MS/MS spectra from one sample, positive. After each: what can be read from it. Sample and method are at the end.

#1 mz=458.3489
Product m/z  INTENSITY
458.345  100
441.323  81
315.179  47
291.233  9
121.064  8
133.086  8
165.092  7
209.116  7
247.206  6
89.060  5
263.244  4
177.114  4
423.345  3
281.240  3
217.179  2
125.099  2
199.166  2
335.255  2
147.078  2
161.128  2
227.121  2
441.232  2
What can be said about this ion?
Likely formula C25H44O6 ([M+NH4]+, ion C25H48NO6+). Retention 1.5 min.
Possible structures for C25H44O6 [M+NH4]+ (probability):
- CCCCCCC(C)(C)c1ccc(OCCOCCOCCOCCOCCO)cc1: 50%
- CCCCCCCCCc1ccc(OCCOCCOCCOCCOCCO)cc1: 6%
- CCC(C)CCC(CC)c1ccc(OCCOCCOCCOCCOCCO)cc1: 4%
- CCCCCC(C)(CC)c1ccc(OCCOCCOCCOCCOCCO)cc1: 4%
- something else: 36%
Peak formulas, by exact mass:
- m/z 121.064 C8H9O+
- m/z 165.092 C10H13O2+
- m/z 247.206 C17H27O+
- m/z 315.179 C16H27O6+
- m/z 441.323 C25H45O6+ (NH3 lost)
- m/z 458.345 C25H48NO6+ precursor

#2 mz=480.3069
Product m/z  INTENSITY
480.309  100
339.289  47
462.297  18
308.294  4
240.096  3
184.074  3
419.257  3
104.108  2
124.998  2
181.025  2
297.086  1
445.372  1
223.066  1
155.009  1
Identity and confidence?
Composition C23H47NO7P+; not identified further. Retention 1.9 min.
Peak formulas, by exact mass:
- m/z 104.108 C5H14NO+
- m/z 184.074 C5H15NO4P+
- m/z 308.294 C20H38NO+
- m/z 339.289 C21H39O3+
- m/z 419.257 C21H40O6P+ (C2H7NO lost)
- m/z 462.297 C23H45NO6P+ (H2O lost)
- m/z 480.309 C23H47NO7P+ precursor

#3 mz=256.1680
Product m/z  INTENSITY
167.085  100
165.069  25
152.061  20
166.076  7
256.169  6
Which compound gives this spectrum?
Composition C17H22NO+; not identified further. Retention 0.7 min.
Peak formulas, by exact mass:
- m/z 152.061 C12H8+•
- m/z 167.085 C13H11+ (C4H11NO lost)
- m/z 256.169 C17H22NO+ precursor

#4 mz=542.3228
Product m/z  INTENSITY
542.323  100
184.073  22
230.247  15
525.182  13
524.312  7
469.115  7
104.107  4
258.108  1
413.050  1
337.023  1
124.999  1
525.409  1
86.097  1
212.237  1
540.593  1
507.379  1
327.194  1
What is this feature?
lysophosphatidylcholine; LPC 20:5; C28H48NO7P; [M+H]+. Retention 1.1 min.
Peak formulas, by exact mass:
- m/z 104.107 C5H14NO+
- m/z 184.073 C5H15NO4P+
- m/z 230.247 C14H32NO+
- m/z 524.312 C28H47NO6P+ (H2O lost)
- m/z 542.323 C28H49NO7P+ precursor

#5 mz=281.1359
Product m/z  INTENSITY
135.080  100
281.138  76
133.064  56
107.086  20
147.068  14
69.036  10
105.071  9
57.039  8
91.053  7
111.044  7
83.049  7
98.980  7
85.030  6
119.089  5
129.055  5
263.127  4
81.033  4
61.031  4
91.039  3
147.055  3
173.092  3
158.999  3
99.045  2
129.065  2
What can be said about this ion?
Composition C15H21O5+; not identified further. Retention 0.7 min.
Peak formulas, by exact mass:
- m/z 81.033 C5H5O+
- m/z 83.049 C5H7O+
- m/z 91.053 C7H7+
- m/z 105.071 C8H9+
- m/z 107.086 C8H11+
- m/z 111.044 C6H7O2+
- m/z 129.055 C6H9O3+
- m/z 133.064 C9H9O+
- m/z 135.080 C9H11O+
- m/z 263.127 C15H19O4+ (H2O lost)
- m/z 281.138 C15H21O5+ precursor

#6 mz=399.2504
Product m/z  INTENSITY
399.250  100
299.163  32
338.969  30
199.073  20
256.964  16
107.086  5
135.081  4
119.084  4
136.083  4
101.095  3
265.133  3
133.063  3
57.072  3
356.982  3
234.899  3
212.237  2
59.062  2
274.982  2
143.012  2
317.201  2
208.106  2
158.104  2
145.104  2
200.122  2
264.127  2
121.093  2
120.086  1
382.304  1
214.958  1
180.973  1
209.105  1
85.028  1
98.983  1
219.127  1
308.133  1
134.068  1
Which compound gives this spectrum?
Tri(butoxyethyl)phosphate, CCCCOCCOP(=O)(OCCOCCCC)OCCOCCCC; C18H39O7P, [M+H]+. No standard was run. Likely class: Organic phosphoric acids and derivatives. Retention 1.3 min.
Possible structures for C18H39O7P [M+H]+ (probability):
- Tri(butoxyethyl)phosphate, CCCCOCCOP(=O)(OCCOCCCC)OCCOCCCC: 93%
- something else: 7%
Peak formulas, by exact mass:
- m/z 107.086 C8H11+
- m/z 135.081 C9H11O+
- m/z 199.073 C6H16O5P+
- m/z 299.163 C12H28O6P+
- m/z 399.250 C18H40O7P+ precursor

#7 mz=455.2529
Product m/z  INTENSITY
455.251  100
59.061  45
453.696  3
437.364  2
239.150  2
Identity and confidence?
Composition C26H35N2O5+; not identified further. This ion alone may not settle the call. Retention 0.9 min.
Peak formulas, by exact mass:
- m/z 59.061 C2H7N2+
- m/z 455.251 C26H35N2O5+ precursor

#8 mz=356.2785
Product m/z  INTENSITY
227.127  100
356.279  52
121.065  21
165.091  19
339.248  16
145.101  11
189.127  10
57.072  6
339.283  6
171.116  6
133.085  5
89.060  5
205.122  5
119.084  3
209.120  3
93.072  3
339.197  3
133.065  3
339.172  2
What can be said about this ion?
Composition C20H38NO4+; not identified further. Retention 1.3 min.
Peak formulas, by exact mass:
- m/z 121.065 C8H9O+
- m/z 145.101 C11H13+
- m/z 165.091 C10H13O2+
- m/z 171.116 C13H15+
- m/z 189.127 C13H17O+
- m/z 227.127 C12H19O4+
- m/z 356.279 C20H38NO4+ precursor

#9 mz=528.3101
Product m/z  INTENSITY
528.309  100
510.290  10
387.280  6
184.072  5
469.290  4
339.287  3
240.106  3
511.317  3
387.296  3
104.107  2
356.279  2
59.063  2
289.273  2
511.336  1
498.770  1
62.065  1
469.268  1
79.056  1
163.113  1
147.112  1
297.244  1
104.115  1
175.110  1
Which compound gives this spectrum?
Level 4: C27H47NO7P+. Retention 1.7 min.
Peak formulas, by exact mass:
- m/z 104.107 C5H14NO+
- m/z 184.072 C9H12O4+•
- m/z 289.273 C17H37O3+
- m/z 297.244 C18H33O3+
- m/z 356.279 C20H38NO4+
- m/z 528.309 C27H47NO7P+ precursor

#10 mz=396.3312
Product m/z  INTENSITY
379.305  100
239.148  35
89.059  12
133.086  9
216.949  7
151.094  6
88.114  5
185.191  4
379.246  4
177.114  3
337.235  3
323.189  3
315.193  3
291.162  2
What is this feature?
Likely formula C20H42O6 ([M+NH4]+, ion C20H46NO6+). Retention 1.2 min.
Possible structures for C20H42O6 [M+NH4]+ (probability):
- 2-[2-[2-[2-(2-decoxyethoxy)ethoxy]ethoxy]ethoxy]ethanol, CCCCCCCCCCOCCOCCOCCOCCOCCO: 35%
- CC(C)CCCCCCCOCCOCCOCCOCCOCCO: 11%
- CCCCCCC(C)CCOCCOCCOCCOCCOCCO: 5%
- CCCCC(C)CCCCOCCOCCOCCOCCOCCO: 5%
- CCCCCCCC(C)COCCOCCOCCOCCOCCO: 5%
- something else: 39%
Peak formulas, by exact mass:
- m/z 89.059 C4H9O2+
- m/z 133.086 C6H13O3+
- m/z 185.191 C12H25O+
- m/z 239.148 C10H23O6+
- m/z 379.305 C20H43O6+ (NH3 lost)

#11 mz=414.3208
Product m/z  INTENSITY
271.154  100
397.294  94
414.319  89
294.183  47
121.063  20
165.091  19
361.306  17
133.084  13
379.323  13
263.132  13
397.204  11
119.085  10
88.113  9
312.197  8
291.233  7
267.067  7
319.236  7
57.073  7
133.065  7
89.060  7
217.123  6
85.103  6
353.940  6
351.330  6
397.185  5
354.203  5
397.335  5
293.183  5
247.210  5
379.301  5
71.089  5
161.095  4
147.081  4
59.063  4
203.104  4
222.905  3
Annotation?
Likely formula C23H40O5 ([M+NH4]+, ion C23H44NO5+). Retention 1.6 min.
Possible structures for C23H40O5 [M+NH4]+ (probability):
- CCCCCCC(C)(C)c1ccc(OCCOCCOCCOCCO)cc1: 8%
- nonoxynol 4, CCCCCCCCCc1ccc(OCCOCCOCCOCCO)cc1: 6%
- something else: 86%
Peak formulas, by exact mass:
- m/z 119.085 C9H11+
- m/z 133.065 C9H9O+
- m/z 147.081 C10H11O+
- m/z 161.095 C11H13O+
- m/z 165.091 C10H13O2+
- m/z 217.123 C14H17O2+
- m/z 271.154 C14H23O5+
- m/z 397.294 C23H41O5+ (NH3 lost)
- m/z 414.319 C23H44NO5+ precursor

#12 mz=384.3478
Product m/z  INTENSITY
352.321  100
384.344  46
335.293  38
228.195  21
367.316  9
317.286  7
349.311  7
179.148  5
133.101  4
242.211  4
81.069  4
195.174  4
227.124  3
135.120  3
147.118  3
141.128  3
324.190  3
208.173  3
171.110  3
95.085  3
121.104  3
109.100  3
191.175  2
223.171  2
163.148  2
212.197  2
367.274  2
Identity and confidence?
Likely formula C23H45NO3 ([M+H]+, ion C23H46NO3+). Retention 1.9 min.
Peak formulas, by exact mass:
- m/z 133.101 C10H13+
- m/z 228.195 C13H26NO2+
- m/z 242.211 C14H28NO2+
- m/z 317.286 C22H37O+ (CH9NO2 lost)
- m/z 335.293 C22H39O2+ (CH7NO lost)
- m/z 349.311 C23H41O2+ (H2O + NH3 lost)
- m/z 352.321 C22H42NO2+ (CH4O lost)
- m/z 384.344 C23H46NO3+ precursor

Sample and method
Method: positive mode
Run type: pooled QC
Study: Metabolomics Workbench ST000669 - GNPS - Characterization of Retinal Exudates in Coats Disease - lipid profile
Keywords: Metabolomics Workbench, ST000669, MS analysis
Accession: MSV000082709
